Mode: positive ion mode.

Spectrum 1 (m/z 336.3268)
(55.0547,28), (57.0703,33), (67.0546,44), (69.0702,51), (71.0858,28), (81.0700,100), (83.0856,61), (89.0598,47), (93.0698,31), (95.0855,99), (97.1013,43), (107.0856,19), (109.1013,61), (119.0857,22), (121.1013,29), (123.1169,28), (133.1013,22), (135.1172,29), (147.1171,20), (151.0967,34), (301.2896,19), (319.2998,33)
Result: Likely formula C22H41NO ([M+H]+, ion C22H42NO+). RT 370 s.
Assigned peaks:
- 55.0547 = C4H7+
- 57.0703 = C4H9+
- 67.0546 = C5H7+
- 69.0702 = C5H9+
- 71.0858 = C5H11+
- 81.0700 = C6H9+
- 83.0856 = C6H11+
- 93.0698 = C7H9+
- 95.0855 = C7H11+
- 97.1013 = C7H13+
- 107.0856 = C8H11+
- 109.1013 = C8H13+
- 119.0857 = C9H11+
- 121.1013 = C9H13+
- 123.1169 = C9H15+
- 133.1013 = C10H13+
- 135.1172 = C10H15+
- 147.1171 = C11H15+
- 301.2896 = C22H37+
- 319.2998 = C22H39O+

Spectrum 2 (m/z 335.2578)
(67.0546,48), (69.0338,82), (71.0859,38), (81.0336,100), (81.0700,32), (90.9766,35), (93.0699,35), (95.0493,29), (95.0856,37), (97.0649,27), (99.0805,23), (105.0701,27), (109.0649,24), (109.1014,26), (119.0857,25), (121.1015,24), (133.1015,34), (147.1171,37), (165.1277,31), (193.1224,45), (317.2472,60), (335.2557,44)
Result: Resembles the [M+H]+ spectrum of FA 18:4 (m/z 277.2162); the precursor differs by +C3H6O. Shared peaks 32, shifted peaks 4. So [M+H]+ of C21H34O3. The formula is firmer than the structure. RT 341 s.
Assigned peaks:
- 67.0546 = C5H7+
- 71.0859 = C5H11+
- 81.0336 = C5H5O+
- 81.0700 = C6H9+
- 93.0699 = C7H9+
- 95.0493 = C6H7O+
- 95.0856 = C7H11+
- 97.0649 = C6H9O+
- 99.0805 = C6H11O+
- 105.0701 = C8H9+
- 109.0649 = C7H9O+
- 109.1014 = C8H13+
- 119.0857 = C9H11+
- 121.1015 = C9H13+
- 133.1015 = C10H13+
- 147.1171 = C11H15+
- 165.1277 = C11H17O+
- 317.2472 = C21H33O2+
- 335.2557 = precursor

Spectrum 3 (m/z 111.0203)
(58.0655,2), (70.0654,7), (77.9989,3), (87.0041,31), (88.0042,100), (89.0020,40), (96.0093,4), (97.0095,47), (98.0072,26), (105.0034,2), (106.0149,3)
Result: Unassigned. RT 363 s.

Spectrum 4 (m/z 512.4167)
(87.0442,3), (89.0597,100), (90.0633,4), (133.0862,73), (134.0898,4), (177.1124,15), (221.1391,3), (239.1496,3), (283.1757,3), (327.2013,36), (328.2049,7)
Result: Likely formula C26H54O8 ([M+NH4]+, ion C26H58NO8+). Likely class: Organooxygen compounds. RT 356 s.
Possible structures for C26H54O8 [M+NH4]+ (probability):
- Dodecylheptaglycol, CCCCCCCCCCCCOCCOCCOCCOCCOCCOCCOCCO: 30%
- CCCCCCCCCCC(C)OCCOCCOCCOCCOCCOCCOCCO (in silico): 5%
- none of these: 65%
Assigned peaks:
- 89.0597 = C4H9O2+
- 133.0862 = C6H13O3+
- 177.1124 = C8H17O4+
- 327.2013 = C14H31O8+

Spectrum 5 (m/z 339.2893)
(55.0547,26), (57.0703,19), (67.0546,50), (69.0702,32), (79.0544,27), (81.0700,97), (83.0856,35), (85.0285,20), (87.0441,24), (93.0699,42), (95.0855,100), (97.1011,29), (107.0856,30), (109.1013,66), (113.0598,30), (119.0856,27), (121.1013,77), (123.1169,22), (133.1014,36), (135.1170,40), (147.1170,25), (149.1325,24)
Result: Composition C21H39O3+; not identified further. RT 372 s.
Assigned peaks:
- 55.0547 = C4H7+
- 57.0703 = C4H9+
- 67.0546 = C5H7+
- 69.0702 = C5H9+
- 79.0544 = C6H7+
- 81.0700 = C6H9+
- 83.0856 = C6H11+
- 85.0285 = C4H5O2+
- 87.0441 = C4H7O2+
- 93.0699 = C7H9+
- 95.0855 = C7H11+
- 97.1011 = C7H13+
- 107.0856 = C8H11+
- 109.1013 = C8H13+
- 113.0598 = C6H9O2+
- 119.0856 = C9H11+
- 121.1013 = C9H13+
- 123.1169 = C9H15+
- 133.1014 = C10H13+
- 135.1170 = C10H15+
- 147.1170 = C11H15+
- 149.1325 = C11H17+

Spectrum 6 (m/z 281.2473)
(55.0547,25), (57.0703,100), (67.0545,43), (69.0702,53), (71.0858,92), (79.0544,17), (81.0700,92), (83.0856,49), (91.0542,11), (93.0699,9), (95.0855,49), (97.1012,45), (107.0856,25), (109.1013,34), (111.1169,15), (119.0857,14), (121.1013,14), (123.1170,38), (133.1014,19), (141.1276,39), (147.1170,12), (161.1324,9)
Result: Composition C18H33O2+; not identified further. Likely class: Fatty Acyls. RT 364 s.
Assigned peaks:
- 55.0547 = C4H7+
- 57.0703 = C4H9+
- 67.0545 = C5H7+
- 69.0702 = C5H9+
- 71.0858 = C5H11+
- 79.0544 = C6H7+
- 81.0700 = C6H9+
- 83.0856 = C6H11+
- 91.0542 = C7H7+
- 93.0699 = C7H9+
- 95.0855 = C7H11+
- 97.1012 = C7H13+
- 107.0856 = C8H11+
- 109.1013 = C8H13+
- 111.1169 = C8H15+
- 119.0857 = C9H11+
- 121.1013 = C9H13+
- 123.1170 = C9H15+
- 133.1014 = C10H13+
- 141.1276 = C9H17O+
- 147.1170 = C11H15+

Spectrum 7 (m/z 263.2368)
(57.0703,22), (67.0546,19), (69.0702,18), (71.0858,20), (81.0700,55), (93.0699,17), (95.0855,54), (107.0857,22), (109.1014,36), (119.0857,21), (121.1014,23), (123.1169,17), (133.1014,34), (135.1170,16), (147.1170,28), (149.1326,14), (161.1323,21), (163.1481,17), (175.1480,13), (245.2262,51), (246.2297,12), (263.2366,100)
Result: Composition C18H31O+; not identified further. Likely class: Fatty Acyls. RT 367 s.
Assigned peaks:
- 57.0703 = C4H9+
- 67.0546 = C5H7+
- 69.0702 = C5H9+
- 71.0858 = C5H11+
- 81.0700 = C6H9+
- 93.0699 = C7H9+
- 95.0855 = C7H11+
- 107.0857 = C8H11+
- 109.1014 = C8H13+
- 119.0857 = C9H11+
- 121.1014 = C9H13+
- 123.1169 = C9H15+
- 133.1014 = C10H13+
- 135.1170 = C10H15+
- 147.1170 = C11H15+
- 149.1326 = C11H17+
- 161.1323 = C12H17+
- 163.1481 = C12H19+
- 175.1480 = C13H19+
- 245.2262 = C18H29+
- 263.2366 = precursor

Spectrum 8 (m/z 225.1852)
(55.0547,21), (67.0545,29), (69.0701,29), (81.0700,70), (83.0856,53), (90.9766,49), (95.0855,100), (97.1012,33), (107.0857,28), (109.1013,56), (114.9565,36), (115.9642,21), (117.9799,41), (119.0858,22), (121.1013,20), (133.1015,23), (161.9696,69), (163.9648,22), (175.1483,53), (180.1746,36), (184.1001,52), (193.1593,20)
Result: Composition C14H25O2+; not identified further. RT 365 s.
Assigned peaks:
- 55.0547 = C4H7+
- 67.0545 = C5H7+
- 69.0701 = C5H9+
- 81.0700 = C6H9+
- 83.0856 = C6H11+
- 95.0855 = C7H11+
- 97.1012 = C7H13+
- 107.0857 = C8H11+
- 109.1013 = C8H13+
- 119.0858 = C9H11+
- 121.1013 = C9H13+
- 175.1483 = C13H19+
- 193.1593 = C13H21O+

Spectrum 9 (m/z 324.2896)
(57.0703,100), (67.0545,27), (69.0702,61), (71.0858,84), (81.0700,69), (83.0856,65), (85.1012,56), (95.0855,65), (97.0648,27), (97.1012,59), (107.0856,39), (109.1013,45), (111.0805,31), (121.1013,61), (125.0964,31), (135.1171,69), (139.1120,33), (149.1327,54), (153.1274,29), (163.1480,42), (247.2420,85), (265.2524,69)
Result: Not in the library, but it fragments like FA 18:1 amide offset by +42.0106 = +C2H2O. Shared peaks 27, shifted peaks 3. Formula C20H37NO2, [M+H]+. Most simply an acetyl group added, position undetermined. The link is tentative. RT 357 s.
Assigned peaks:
- 57.0703 = C4H9+
- 67.0545 = C5H7+
- 69.0702 = C5H9+
- 71.0858 = C5H11+
- 81.0700 = C6H9+
- 83.0856 = C6H11+
- 85.1012 = C6H13+
- 95.0855 = C7H11+
- 97.0648 = C6H9O+
- 97.1012 = C7H13+
- 107.0856 = C8H11+
- 109.1013 = C8H13+
- 111.0805 = C7H11O+
- 121.1013 = C9H13+
- 125.0964 = C8H13O+
- 135.1171 = C10H15+
- 139.1120 = C9H15O+
- 149.1327 = C11H17+
- 153.1274 = C10H17O+
- 163.1480 = C12H19+
- 247.2420 = C18H31+
- 265.2524 = C18H33O+

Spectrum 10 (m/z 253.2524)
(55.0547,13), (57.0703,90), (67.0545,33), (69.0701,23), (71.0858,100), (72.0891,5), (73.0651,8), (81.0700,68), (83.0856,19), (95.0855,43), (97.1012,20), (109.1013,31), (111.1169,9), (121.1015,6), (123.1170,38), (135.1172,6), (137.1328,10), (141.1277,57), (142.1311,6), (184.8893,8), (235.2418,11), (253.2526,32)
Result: Composition C17H33O+; not identified further. Likely class: Fatty Acyls. RT 367 s.
Assigned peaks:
- 55.0547 = C4H7+
- 57.0703 = C4H9+
- 67.0545 = C5H7+
- 69.0701 = C5H9+
- 71.0858 = C5H11+
- 73.0651 = C4H9O+
- 81.0700 = C6H9+
- 83.0856 = C6H11+
- 95.0855 = C7H11+
- 97.1012 = C7H13+
- 109.1013 = C8H13+
- 111.1169 = C8H15+
- 121.1015 = C9H13+
- 123.1170 = C9H15+
- 135.1172 = C10H15+
- 137.1328 = C10H17+
- 141.1277 = C9H17O+
- 235.2418 = C17H31+
- 253.2526 = precursor

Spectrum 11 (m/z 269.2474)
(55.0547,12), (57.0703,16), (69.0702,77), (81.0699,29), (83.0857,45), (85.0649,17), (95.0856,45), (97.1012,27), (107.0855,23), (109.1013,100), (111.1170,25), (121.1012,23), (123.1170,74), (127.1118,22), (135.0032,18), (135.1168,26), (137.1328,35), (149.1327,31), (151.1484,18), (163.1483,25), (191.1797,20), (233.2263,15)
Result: Likely formula C17H32O2 ([M+H]+, ion C17H33O2+). RT 340 s.
Possible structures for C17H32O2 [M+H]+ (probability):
- CC(O)CC1C(C)(O)CCC2C(C)(C)CCCC21C: 16%
- none of these: 84%
Assigned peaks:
- 55.0547 = C4H7+
- 57.0703 = C4H9+
- 69.0702 = C5H9+
- 81.0699 = C6H9+
- 83.0857 = C6H11+
- 85.0649 = C5H9O+
- 95.0856 = C7H11+
- 97.1012 = C7H13+
- 107.0855 = C8H11+
- 109.1013 = C8H13+
- 111.1170 = C8H15+
- 121.1012 = C9H13+
- 123.1170 = C9H15+
- 127.1118 = C8H15O+
- 135.1168 = C10H15+
- 137.1328 = C10H17+
- 151.1484 = C11H19+
- 191.1797 = C14H23+
- 233.2263 = C17H29+

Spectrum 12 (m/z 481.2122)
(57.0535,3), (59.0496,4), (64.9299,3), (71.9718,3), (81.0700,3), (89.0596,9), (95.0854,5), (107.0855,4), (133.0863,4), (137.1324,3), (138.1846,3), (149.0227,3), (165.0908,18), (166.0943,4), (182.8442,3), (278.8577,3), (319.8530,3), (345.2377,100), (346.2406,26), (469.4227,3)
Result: No annotation. RT 360 s.

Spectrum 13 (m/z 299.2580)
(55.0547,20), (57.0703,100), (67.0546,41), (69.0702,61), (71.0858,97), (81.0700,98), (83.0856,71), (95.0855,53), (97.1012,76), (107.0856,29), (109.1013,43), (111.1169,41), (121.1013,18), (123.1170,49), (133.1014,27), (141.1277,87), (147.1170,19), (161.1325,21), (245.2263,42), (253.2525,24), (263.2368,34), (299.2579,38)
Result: Composition C18H35O3+; not identified further. Likely class: Fatty Acyls. RT 369 s.
Assigned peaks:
- 55.0547 = C4H7+
- 57.0703 = C4H9+
- 67.0546 = C5H7+
- 69.0702 = C5H9+
- 71.0858 = C5H11+
- 81.0700 = C6H9+
- 83.0856 = C6H11+
- 95.0855 = C7H11+
- 97.1012 = C7H13+
- 107.0856 = C8H11+
- 109.1013 = C8H13+
- 111.1169 = C8H15+
- 121.1013 = C9H13+
- 123.1170 = C9H15+
- 133.1014 = C10H13+
- 141.1277 = C9H17O+
- 147.1170 = C11H15+
- 161.1325 = C12H17+
- 245.2263 = C18H29+
- 253.2525 = C17H33O+
- 263.2368 = C18H31O+
- 299.2579 = precursor

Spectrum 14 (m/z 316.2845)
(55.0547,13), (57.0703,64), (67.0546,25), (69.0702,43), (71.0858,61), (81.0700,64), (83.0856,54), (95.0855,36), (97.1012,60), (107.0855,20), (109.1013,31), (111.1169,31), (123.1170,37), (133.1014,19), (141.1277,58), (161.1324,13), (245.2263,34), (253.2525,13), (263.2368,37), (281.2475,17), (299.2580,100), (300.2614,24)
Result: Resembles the [M+NH4]+ spectrum of Neodihydroprotolichesterinic acid (CC1C(=O)OC(CCCCCCCCCC(C)(C)C)C1C(=O)O, m/z 344.2795); the precursor differs by -CO. (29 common, 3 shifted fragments) So [M+NH4]+ of C18H34O3. The link is tentative. RT 367 s.
Assigned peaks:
- 55.0547 = C4H7+
- 57.0703 = C4H9+
- 67.0546 = C5H7+
- 69.0702 = C5H9+
- 71.0858 = C5H11+
- 81.0700 = C6H9+
- 83.0856 = C6H11+
- 95.0855 = C7H11+
- 97.1012 = C7H13+
- 107.0855 = C8H11+
- 109.1013 = C8H13+
- 111.1169 = C8H15+
- 123.1170 = C9H15+
- 133.1014 = C10H13+
- 161.1324 = C12H17+
- 245.2263 = C18H29+
- 253.2525 = C17H33O+
- 263.2368 = C18H31O+
- 281.2475 = C18H33O2+
- 299.2580 = C18H35O3+

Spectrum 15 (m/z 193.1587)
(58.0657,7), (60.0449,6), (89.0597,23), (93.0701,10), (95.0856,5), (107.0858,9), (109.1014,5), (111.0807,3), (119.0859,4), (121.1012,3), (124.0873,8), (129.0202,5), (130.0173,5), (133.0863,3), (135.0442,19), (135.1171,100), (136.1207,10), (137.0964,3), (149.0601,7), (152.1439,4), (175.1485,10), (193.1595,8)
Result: Composition C13H21O+; not identified further. Possibly formed in the source. RT 366 s.
Assigned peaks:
- 93.0701 = C7H9+
- 95.0856 = C7H11+
- 107.0858 = C8H11+
- 109.1014 = C8H13+
- 119.0859 = C9H11+
- 135.1171 = C10H15+
- 175.1485 = C13H19+
- 193.1595 = precursor

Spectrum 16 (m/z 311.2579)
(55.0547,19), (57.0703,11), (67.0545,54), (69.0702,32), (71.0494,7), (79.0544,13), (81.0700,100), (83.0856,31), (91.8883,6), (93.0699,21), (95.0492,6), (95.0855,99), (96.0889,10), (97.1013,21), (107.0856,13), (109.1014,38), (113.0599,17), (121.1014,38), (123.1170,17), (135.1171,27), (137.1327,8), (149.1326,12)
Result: Composition C19H35O3+; not identified further. Likely class: Fatty Acyls. RT 357 s.
Assigned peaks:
- 55.0547 = C4H7+
- 57.0703 = C4H9+
- 67.0545 = C5H7+
- 69.0702 = C5H9+
- 71.0494 = C4H7O+
- 79.0544 = C6H7+
- 81.0700 = C6H9+
- 83.0856 = C6H11+
- 93.0699 = C7H9+
- 95.0492 = C6H7O+
- 95.0855 = C7H11+
- 97.1013 = C7H13+
- 107.0856 = C8H11+
- 109.1014 = C8H13+
- 113.0599 = C6H9O2+
- 121.1014 = C9H13+
- 123.1170 = C9H15+
- 135.1171 = C10H15+
- 137.1327 = C10H17+
- 149.1326 = C11H17+

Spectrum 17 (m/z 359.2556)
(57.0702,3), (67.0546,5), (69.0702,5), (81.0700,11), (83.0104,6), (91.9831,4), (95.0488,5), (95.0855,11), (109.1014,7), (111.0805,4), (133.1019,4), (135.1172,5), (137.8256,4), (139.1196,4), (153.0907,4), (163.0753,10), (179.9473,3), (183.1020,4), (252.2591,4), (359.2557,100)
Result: Composition C21H36NaO3+; not identified further. Another ion of the same compound would help confirm this. RT 360 s.
Assigned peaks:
- 57.0702 = C4H9+
- 67.0546 = C5H7+
- 69.0702 = C5H9+
- 81.0700 = C6H9+
- 83.0104 = C2H4NaO2+
- 95.0488 = C6H7O+
- 95.0855 = C7H11+
- 109.1014 = C8H13+
- 111.0805 = C7H11O+
- 133.1019 = C10H13+
- 135.1172 = C10H15+
- 153.0907 = C9H13O2+
- 163.0753 = C10H11O2+
- 183.1020 = C10H15O3+
- 359.2557 = precursor

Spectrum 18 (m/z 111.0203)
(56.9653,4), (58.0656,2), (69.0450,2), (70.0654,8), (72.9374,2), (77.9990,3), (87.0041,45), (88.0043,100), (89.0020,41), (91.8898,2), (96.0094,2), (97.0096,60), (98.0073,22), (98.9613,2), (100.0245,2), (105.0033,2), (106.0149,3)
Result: Unassigned. RT 352 s.

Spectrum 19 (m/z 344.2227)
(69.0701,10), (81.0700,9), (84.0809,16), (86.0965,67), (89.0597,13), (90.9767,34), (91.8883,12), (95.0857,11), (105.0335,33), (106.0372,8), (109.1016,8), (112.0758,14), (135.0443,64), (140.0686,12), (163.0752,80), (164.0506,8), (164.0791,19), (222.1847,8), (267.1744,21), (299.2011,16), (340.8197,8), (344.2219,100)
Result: Likely formula C21H29NO3 ([M+H]+, ion C21H30NO3+). Likely class: Benzodioxoles. RT 341 s.
Possible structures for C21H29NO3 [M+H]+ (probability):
- Piperolein B, O=C(CCCCCCC=Cc1ccc2c(c1)OCO2)N1CCCCC1: 30%
- CC(CCCCC=Cc1ccc2c(c1)OCO2)C(=O)N1CCCCC1 (in silico): 3%
- none of these: 67%
Assigned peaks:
- 69.0701 = C5H9+
- 81.0700 = C6H9+
- 84.0809 = C5H10N+
- 86.0965 = C5H12N+
- 95.0857 = C7H11+
- 105.0335 = C7H5O+
- 109.1016 = C8H13+
- 112.0758 = C6H10NO+
- 135.0443 = C8H7O2+
- 163.0752 = C10H11O2+
- 222.1847 = C14H24NO+
- 267.1744 = C19H23O+
- 299.2011 = C20H27O2+
- 344.2219 = precursor

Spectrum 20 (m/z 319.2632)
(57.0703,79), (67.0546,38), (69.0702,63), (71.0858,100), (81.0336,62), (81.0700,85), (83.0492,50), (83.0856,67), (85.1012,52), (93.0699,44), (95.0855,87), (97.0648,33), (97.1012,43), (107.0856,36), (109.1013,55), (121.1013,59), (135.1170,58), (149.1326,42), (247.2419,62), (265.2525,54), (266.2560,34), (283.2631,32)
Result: Composition C21H35O2+; not identified further. RT 355 s.
Assigned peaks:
- 57.0703 = C4H9+
- 67.0546 = C5H7+
- 69.0702 = C5H9+
- 71.0858 = C5H11+
- 81.0336 = C5H5O+
- 81.0700 = C6H9+
- 83.0492 = C5H7O+
- 83.0856 = C6H11+
- 85.1012 = C6H13+
- 93.0699 = C7H9+
- 95.0855 = C7H11+
- 97.0648 = C6H9O+
- 97.1012 = C7H13+
- 107.0856 = C8H11+
- 109.1013 = C8H13+
- 121.1013 = C9H13+
- 135.1170 = C10H15+
- 149.1326 = C11H17+
- 247.2419 = C18H31+
- 265.2525 = C18H33O+

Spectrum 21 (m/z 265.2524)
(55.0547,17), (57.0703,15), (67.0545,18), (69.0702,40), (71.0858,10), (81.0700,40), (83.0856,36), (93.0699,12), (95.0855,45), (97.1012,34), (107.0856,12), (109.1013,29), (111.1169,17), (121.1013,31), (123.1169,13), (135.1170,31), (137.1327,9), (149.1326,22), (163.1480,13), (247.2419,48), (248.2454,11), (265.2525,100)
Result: Composition C18H33O+; not identified further. Likely class: Fatty Acyls. RT 355 s.
Assigned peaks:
- 55.0547 = C4H7+
- 57.0703 = C4H9+
- 67.0545 = C5H7+
- 69.0702 = C5H9+
- 71.0858 = C5H11+
- 81.0700 = C6H9+
- 83.0856 = C6H11+
- 93.0699 = C7H9+
- 95.0855 = C7H11+
- 97.1012 = C7H13+
- 107.0856 = C8H11+
- 109.1013 = C8H13+
- 111.1169 = C8H15+
- 121.1013 = C9H13+
- 123.1169 = C9H15+
- 135.1170 = C10H15+
- 137.1327 = C10H17+
- 149.1326 = C11H17+
- 163.1480 = C12H19+
- 247.2419 = C18H31+
- 265.2525 = precursor

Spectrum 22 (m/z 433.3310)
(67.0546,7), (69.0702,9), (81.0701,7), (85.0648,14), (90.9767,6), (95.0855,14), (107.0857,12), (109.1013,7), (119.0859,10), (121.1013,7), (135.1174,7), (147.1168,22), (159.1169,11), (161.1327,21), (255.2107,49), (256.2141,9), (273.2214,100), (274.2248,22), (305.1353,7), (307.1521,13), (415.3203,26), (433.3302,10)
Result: Likely formula C27H44O4 ([M+H]+, ion C27H45O4+). RT 347 s.
Possible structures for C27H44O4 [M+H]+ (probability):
- Barbourgenin, CC1C2C(CC3C4CCC5CC(O)CCC5(C)C4CCC32C)OC12CCC(CO)CO2: 6%
- CC1COC(C2(O)OC3CC4C5CCC6CC(O)CCC6(C)C5CCC4(C)C3C2C)C1: 5%
- none of these: 89%
Assigned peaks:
- 67.0546 = C5H7+
- 69.0702 = C5H9+
- 81.0701 = C6H9+
- 85.0648 = C5H9O+
- 95.0855 = C7H11+
- 107.0857 = C8H11+
- 109.1013 = C8H13+
- 119.0859 = C9H11+
- 121.1013 = C9H13+
- 135.1174 = C10H15+
- 147.1168 = C11H15+
- 159.1169 = C12H15+
- 161.1327 = C12H17+
- 255.2107 = C19H27+
- 273.2214 = C19H29O+
- 415.3203 = C27H43O3+
- 433.3302 = precursor

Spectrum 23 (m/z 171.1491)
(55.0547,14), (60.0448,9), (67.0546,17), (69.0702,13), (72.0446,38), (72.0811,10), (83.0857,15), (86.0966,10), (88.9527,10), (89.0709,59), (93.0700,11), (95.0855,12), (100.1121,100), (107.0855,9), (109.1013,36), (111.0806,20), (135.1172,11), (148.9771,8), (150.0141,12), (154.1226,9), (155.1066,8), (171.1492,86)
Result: Likely formula C9H18N2O ([M+H]+, ion C9H19N2O+). RT 361 s.
Possible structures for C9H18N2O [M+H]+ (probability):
- 3-amino-N-cyclohexylpropanamide, NCCC(=O)NC1CCCCC1: 4%
- 1-Cyclohexyl-3-ethylurea, CCNC(=O)NC1CCCCC1: 4%
- 2-amino-N-cyclohexylpropanamide, CC(N)C(=O)NC1CCCCC1: 3%
- none of these: 89%
Assigned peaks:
- 55.0547 = C4H7+
- 60.0448 = C2H6NO+
- 67.0546 = C5H7+
- 69.0702 = C5H9+
- 72.0446 = C3H6NO+
- 72.0811 = C4H10N+
- 83.0857 = C6H11+
- 86.0966 = C5H12N+
- 89.0709 = C3H9N2O+
- 93.0700 = C7H9+
- 95.0855 = C7H11+
- 100.1121 = C6H14N+
- 107.0855 = C8H11+
- 109.1013 = C8H13+
- 111.0806 = C7H11O+
- 154.1226 = C9H16NO+
- 171.1492 = precursor

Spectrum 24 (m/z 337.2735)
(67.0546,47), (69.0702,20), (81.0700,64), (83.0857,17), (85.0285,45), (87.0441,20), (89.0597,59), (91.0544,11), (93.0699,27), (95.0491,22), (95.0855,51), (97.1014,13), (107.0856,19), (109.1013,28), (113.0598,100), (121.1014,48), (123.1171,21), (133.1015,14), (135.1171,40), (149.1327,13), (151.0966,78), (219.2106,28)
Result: Composition C21H37O3+; not identified further. RT 362 s.
Possible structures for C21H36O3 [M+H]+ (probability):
- CCCCCC=CCC=CCCCCCC=CC(=O)CC(O)CO (in silico): 14%
- CCCCCCCCC=CC=C(C)C1CCCC(CC(=O)OC)O1: 3%
- none of these: 83%
Assigned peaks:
- 67.0546 = C5H7+
- 69.0702 = C5H9+
- 81.0700 = C6H9+
- 83.0857 = C6H11+
- 85.0285 = C4H5O2+
- 87.0441 = C4H7O2+
- 91.0544 = C7H7+
- 93.0699 = C7H9+
- 95.0491 = C6H7O+
- 95.0855 = C7H11+
- 97.1014 = C7H13+
- 107.0856 = C8H11+
- 109.1013 = C8H13+
- 113.0598 = C6H9O2+
- 121.1014 = C9H13+
- 123.1171 = C9H15+
- 133.1015 = C10H13+
- 135.1171 = C10H15+
- 149.1327 = C11H17+
- 219.2106 = C16H27+

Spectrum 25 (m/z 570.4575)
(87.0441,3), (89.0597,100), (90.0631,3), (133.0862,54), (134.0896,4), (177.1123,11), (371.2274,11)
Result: Likely formula C29H60O9 ([M+NH4]+, ion C29H64NO9+). Likely class: Organooxygen compounds. RT 373 s.
Possible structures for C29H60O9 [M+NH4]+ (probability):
- CCCCCCCCCCCC(C)OCCOCCOCCOCCOCCOCCOCCOCCO: 26%
- CCCCCCCCCCCCCOCCOCCOCCOCCOCCOCCOCCOCCO: 14%
- CCCCCCCCCCC(CC)OCCOCCOCCOCCOCCOCCOCCOCCO (in silico): 4%
- CCCCCCC(CCCCCC)OCCOCCOCCOCCOCCOCCOCCOCCO (in silico): 3%
- none of these: 53%
Assigned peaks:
- 89.0597 = C4H9O2+
- 133.0862 = C6H13O3+
- 177.1123 = C8H17O4+
- 371.2274 = C16H35O9+
